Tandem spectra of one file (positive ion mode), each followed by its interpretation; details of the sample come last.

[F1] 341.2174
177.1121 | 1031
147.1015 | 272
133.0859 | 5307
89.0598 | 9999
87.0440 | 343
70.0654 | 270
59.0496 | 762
Ion C15H33O8+, likely [M+H]+ of C15H32O8; structure open. Likely class: Organooxygen compounds. (p = 0.99). Elutes at 2.6 min.
Structure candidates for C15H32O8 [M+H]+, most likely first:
  CC(O)COCCOCCOCCOCCOCCOCCO (0.26)
  COCCOCCOCCOCCOCCOCCOCCO (0.21)
  OCCCOCCOCCOCCOCCOCCOCCO (0.10)
  CC(CO)OCCOCCOCCOCCOCCOCCO (in silico) (0.08)
  not listed (0.35)
Fragment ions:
  59.0496: C3H7O+
  89.0598: C4H9O2+
  133.0859: C6H13O3+
  177.1121: C8H17O4+

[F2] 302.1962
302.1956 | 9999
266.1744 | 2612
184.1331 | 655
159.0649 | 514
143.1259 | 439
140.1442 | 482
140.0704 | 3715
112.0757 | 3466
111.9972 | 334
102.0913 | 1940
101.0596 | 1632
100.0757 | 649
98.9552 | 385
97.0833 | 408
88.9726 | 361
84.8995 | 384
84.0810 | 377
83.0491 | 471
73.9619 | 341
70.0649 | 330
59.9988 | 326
Ion formula C15H28NO5+; adduct and structure open. (p = 0.99). Elutes at 2.6 min.
Fragment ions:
  70.0649: C4H8N+
  83.0491: C5H7O+
  84.0810: C5H10N+
  100.0757: C5H10NO+
  101.0596: C5H9O2+
  102.0913: C5H12NO+
  112.0757: C6H10NO+
  140.0704: C7H10NO2+
  140.1442: C9H18N+
  159.0649: C7H11O4+
  184.1331: C10H18NO2+
  266.1744: C15H24NO3+ (loss of 2 H2O)
  302.1956: C15H28NO5+ precursor

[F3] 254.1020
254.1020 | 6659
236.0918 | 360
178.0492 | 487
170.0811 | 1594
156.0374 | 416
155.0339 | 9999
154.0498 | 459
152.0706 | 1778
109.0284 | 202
Ion C12H16NO5+, likely [M+H]+ of C12H15NO5; structure open. (p = 0.74). Elutes at 2.6 min.
Fragment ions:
  152.0706: C8H10NO2+
  154.0498: C7H8NO3+
  155.0339: C7H7O4+ (loss of C5H9NO)
  170.0811: C8H12NO3+ (loss of C4H4O2)
  178.0492: C9H8NO3+ (loss of C3H8O2)
  254.1020: C12H16NO5+ precursor

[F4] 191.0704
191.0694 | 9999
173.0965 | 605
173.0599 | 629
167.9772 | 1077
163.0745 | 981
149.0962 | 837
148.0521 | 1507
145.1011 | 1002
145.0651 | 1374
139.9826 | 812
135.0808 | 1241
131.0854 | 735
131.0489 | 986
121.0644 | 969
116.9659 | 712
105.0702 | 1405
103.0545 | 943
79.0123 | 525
Ion formula C11H11O3+; adduct and structure open. (p = 0.99). Elutes at 2.7 min.
Fragment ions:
  103.0545: C8H7+ (loss of C3H4O3)
  105.0702: C8H9+ (loss of C3H2O3)
  121.0644: C8H9O+ (loss of C3H2O2)
  131.0489: C9H7O+ (loss of C2H4O2)
  135.0808: C9H11O+ (loss of C2O2)
  145.0651: C10H9O+ (loss of CH2O2)
  148.0521: C9H8O2+•
  163.0745: C10H11O2+ (loss of CO)
  173.0599: C11H9O2+ (loss of H2O)
  191.0694: C11H11O3+ precursor

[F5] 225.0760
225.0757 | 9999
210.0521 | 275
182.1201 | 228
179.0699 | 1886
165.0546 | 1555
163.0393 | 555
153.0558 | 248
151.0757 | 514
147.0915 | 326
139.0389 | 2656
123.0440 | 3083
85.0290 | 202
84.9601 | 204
Ion C11H13O5+, likely [M+H]+ of C11H12O5; structure open. (p = 0.86). Elutes at 2.7 min.
Fragment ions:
  85.0290: C4H5O2+
  123.0440: C7H7O2+
  139.0389: C7H7O3+ (loss of C4H6O2)
  151.0757: C9H11O2+ (loss of C2H2O3)
  163.0393: C9H7O3+ (loss of C2H6O2)
  165.0546: C9H9O3+ (loss of C2H4O2)
  179.0699: C10H11O3+ (loss of CH2O2)
  225.0757: C11H13O5+ precursor

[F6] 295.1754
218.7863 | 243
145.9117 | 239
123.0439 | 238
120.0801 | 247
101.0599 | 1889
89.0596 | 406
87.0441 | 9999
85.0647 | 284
Ion C13H27O7+, likely [M+H]+ of C13H26O7; structure open. (p = 0.93). Elutes at 2.8 min.
Fragment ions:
  87.0441: C4H7O2+
  89.0596: C4H9O2+
  101.0599: C5H9O2+

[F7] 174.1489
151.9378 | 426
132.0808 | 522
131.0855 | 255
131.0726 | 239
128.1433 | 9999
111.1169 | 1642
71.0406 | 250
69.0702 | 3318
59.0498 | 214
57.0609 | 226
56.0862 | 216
Ion C9H20NO2+, likely [M+H]+ of C9H19NO2; structure open. Likely class: Carboxylic acids and derivatives. (p = 0.98). Elutes at 2.8 min.
Structure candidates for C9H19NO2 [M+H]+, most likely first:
  2-Amino-7-methyloctanoic acid, CC(C)CCCCC(N)C(=O)O (0.07)
  2-Aminononanoic acid, CCCCCCCC(N)C(=O)O (0.06)
  not listed (0.87)
Fragment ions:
  69.0702: C5H9+
  111.1169: C8H15+ (loss of CH5NO2)
  128.1433: C8H18N+ (loss of CH2O2)

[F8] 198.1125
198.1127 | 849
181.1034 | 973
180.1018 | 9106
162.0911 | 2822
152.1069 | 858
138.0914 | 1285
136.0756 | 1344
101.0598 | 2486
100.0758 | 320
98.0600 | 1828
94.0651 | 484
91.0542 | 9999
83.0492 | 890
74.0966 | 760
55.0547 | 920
Ion C10H16NO3+, likely [M+H]+ of C10H15NO3; structure open. (p = 0.85). Elutes at 3.0 min.
Fragment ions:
  55.0547: C4H7+
  74.0966: C4H12N+
  83.0492: C5H7O+
  91.0542: C7H7+
  94.0651: C6H8N+
  98.0600: C5H8NO+
  101.0598: C5H9O2+ (loss of C5H7NO)
  136.0756: C8H10NO+ (loss of C2H6O2)
  138.0914: C8H12NO+ (loss of C2H4O2)
  152.1069: C9H14NO+ (loss of CH2O2)
  162.0911: C10H12NO+ (loss of 2 H2O)
  180.1018: C10H14NO2+ (loss of H2O)
  198.1127: C10H16NO3+ precursor

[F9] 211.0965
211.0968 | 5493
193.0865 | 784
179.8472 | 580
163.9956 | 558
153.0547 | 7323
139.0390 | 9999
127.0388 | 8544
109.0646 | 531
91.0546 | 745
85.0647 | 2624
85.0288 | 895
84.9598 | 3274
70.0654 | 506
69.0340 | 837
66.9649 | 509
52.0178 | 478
Ion C11H15O4+, likely [M+H]+ of C11H14O4; structure open. (p = 0.86). Elutes at 3.0 min.
Fragment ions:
  69.0340: C4H5O+
  85.0288: C4H5O2+
  85.0647: C5H9O+
  91.0546: C7H7+
  109.0646: C7H9O+
  127.0388: C6H7O3+ (loss of C5H8O)
  139.0390: C7H7O3+ (loss of C4H8O)
  153.0547: C8H9O3+ (loss of C3H6O)
  193.0865: C11H13O3+ (loss of H2O)
  211.0968: C11H15O4+ precursor

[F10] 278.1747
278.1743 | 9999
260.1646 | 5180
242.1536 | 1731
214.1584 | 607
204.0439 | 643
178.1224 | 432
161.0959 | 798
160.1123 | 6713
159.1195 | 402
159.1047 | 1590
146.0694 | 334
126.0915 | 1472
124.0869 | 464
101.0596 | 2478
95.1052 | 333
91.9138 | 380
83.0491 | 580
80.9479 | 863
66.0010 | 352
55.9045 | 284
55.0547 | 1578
Ion C16H24NO3+, likely [M+H]+ of C16H23NO3; structure open. Likely class: Organooxygen compounds. (p = 0.99). Elutes at 3.3 min.
Fragment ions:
  55.0547: C4H7+
  83.0491: C5H7O+
  101.0596: C5H9O2+
  126.0915: C7H12NO+
  159.1047: C11H13N+•
  160.1123: C11H14N+
  161.0959: C11H13O+
  178.1224: C11H16NO+
  214.1584: C15H20N+ (loss of CH2O2 + H2O)
  242.1536: C16H20NO+ (loss of 2 H2O)
  260.1646: C16H22NO2+ (loss of H2O)
  278.1743: C16H24NO3+ precursor

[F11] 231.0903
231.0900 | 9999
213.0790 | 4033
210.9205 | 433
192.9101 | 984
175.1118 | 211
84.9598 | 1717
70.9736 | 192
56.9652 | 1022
No annotation. Elutes at 3.3 min.

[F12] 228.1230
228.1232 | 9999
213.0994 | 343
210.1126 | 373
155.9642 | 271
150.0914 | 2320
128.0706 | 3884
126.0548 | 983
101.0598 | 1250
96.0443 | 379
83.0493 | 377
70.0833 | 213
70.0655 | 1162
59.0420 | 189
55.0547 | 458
Ion formula C11H18NO4+; adduct and structure open. (p = 1.00). Elutes at 3.4 min.
Fragment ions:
  55.0547: C4H7+
  70.0655: C4H8N+
  83.0493: C5H7O+
  96.0443: C5H6NO+
  101.0598: C5H9O2+
  126.0548: C6H8NO2+
  128.0706: C6H10NO2+
  150.0914: C9H12NO+ (loss of C2H6O3)
  210.1126: C11H16NO3+ (loss of H2O)
  228.1232: C11H18NO4+ precursor

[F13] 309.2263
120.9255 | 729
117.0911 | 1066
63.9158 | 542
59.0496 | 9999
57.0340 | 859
Ion C15H33O6+, likely [M+H]+ of C15H32O6; structure open. Likely class: Organooxygen compounds. (p = 1.00). Elutes at 3.4 min.
Structure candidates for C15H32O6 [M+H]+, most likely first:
  PPG (5), CC(O)COC(C)COC(C)COC(C)COC(C)CO (0.28)
  CC(O)COCC(C)OC(C)COCC(C)OC(C)CO (0.08)
  CC(O)COC(C)COCC(C)OCC(C)OCC(C)O (0.04)
  OCCCOCCCOCCCOCCCOCCCO (0.03)
  not listed (0.57)
Fragment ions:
  57.0340: C3H5O+
  59.0496: C3H7O+
  117.0911: C6H13O2+

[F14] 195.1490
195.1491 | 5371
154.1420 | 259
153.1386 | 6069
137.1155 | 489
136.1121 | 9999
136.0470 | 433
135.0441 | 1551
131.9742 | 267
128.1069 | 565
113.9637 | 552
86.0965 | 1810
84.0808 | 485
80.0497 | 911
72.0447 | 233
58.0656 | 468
Ion formula C11H19N2O+; adduct and structure open. (p = 0.99). Elutes at 3.5 min.
Fragment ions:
  58.0656: C3H8N+
  80.0497: C5H6N+
  84.0808: C5H10N+
  86.0965: C5H12N+
  128.1069: C7H14NO+ (loss of C4H5N)
  136.1121: C9H14N+ (loss of C2H5NO)
  153.1386: C9H17N2+ (loss of C2H2O)
  195.1491: C11H19N2O+ precursor

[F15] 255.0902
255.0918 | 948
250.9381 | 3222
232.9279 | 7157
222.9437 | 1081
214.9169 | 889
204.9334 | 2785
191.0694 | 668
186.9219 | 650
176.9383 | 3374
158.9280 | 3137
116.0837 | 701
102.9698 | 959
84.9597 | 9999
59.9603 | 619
Unknown. Elutes at 3.5 min.

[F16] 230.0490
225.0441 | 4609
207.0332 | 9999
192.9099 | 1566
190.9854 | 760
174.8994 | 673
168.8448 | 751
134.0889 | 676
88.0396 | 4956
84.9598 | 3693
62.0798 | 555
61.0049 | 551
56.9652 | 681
No confident match or formula. Elutes at 3.7 min.

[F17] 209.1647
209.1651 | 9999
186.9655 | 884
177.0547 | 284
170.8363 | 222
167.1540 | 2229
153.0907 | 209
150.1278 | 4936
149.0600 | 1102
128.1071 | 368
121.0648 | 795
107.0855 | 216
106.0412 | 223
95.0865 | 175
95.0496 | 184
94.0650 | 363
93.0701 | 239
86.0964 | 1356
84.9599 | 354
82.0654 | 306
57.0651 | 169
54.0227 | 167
Ion C12H21N2O+, likely [M+H]+ of C12H20N2O; structure open. (p = 0.92). Elutes at 3.9 min.
Fragment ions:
  82.0654: C5H8N+
  86.0964: C5H12N+
  93.0701: C7H9+
  94.0650: C6H8N+
  107.0855: C8H11+
  121.0648: C8H9O+ (loss of C4H12N2)
  128.1071: C7H14NO+ (loss of C5H7N)
  150.1278: C10H16N+ (loss of C2H5NO)
  167.1540: C10H19N2+ (loss of C2H2O)
  209.1651: C12H21N2O+ precursor

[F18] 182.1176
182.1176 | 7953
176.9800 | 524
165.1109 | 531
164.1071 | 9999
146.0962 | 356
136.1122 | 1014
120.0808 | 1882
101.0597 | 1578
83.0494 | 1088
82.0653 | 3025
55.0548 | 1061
Ion C10H16NO2+, likely [M+H]+ of C10H15NO2; structure open. (p = 0.99). Elutes at 3.9 min.
Structure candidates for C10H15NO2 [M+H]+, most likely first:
  Cc1cccn1CCCCC(=O)O (in silico) (0.06)
  5-(3-methyl-1H-pyrrol-2-yl)pentanoic acid, Cc1cc[nH]c1CCCCC(=O)O (0.05)
  5-(3-methylpyrrol-1-yl)pentanoic acid, Cc1ccn(CCCCC(=O)O)c1 (0.05)
  not listed (0.84)
Fragment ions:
  55.0548: C4H7+
  82.0653: C5H8N+
  83.0494: C5H7O+ (loss of C5H9NO)
  101.0597: C5H9O2+ (loss of C5H7N)
  120.0808: C8H10N+ (loss of C2H6O2)
  136.1122: C9H14N+ (loss of CH2O2)
  164.1071: C10H14NO+ (loss of H2O)
  182.1176: C10H16NO2+ precursor

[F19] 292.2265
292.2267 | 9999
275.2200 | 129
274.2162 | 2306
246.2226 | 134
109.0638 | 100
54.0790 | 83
Ion C18H30NO2+, likely [M+H]+ of C18H29NO2; structure open. (p = 0.95). Elutes at 4.0 min.
Fragment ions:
  109.0638: C7H9O+
  246.2226: C17H28N+ (loss of CH2O2)
  274.2162: C18H28NO+ (loss of H2O)
  292.2267: C18H30NO2+ precursor

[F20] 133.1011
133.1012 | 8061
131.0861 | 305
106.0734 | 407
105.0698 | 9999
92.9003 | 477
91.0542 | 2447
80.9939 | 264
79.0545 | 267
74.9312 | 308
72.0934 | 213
Ion formula C10H13+; adduct and structure open. (p = 1.00). Elutes at 4.0 min.
Fragment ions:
  91.0542: C7H7+ (loss of C3H6)
  105.0698: C8H9+ (loss of C2H4)
  133.1012: C10H13+ precursor

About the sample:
Mass spectrometer: Q Exactive
Run type: blank
Title: SEED - Saliva Dataset
Tags: saliva, human, SEED
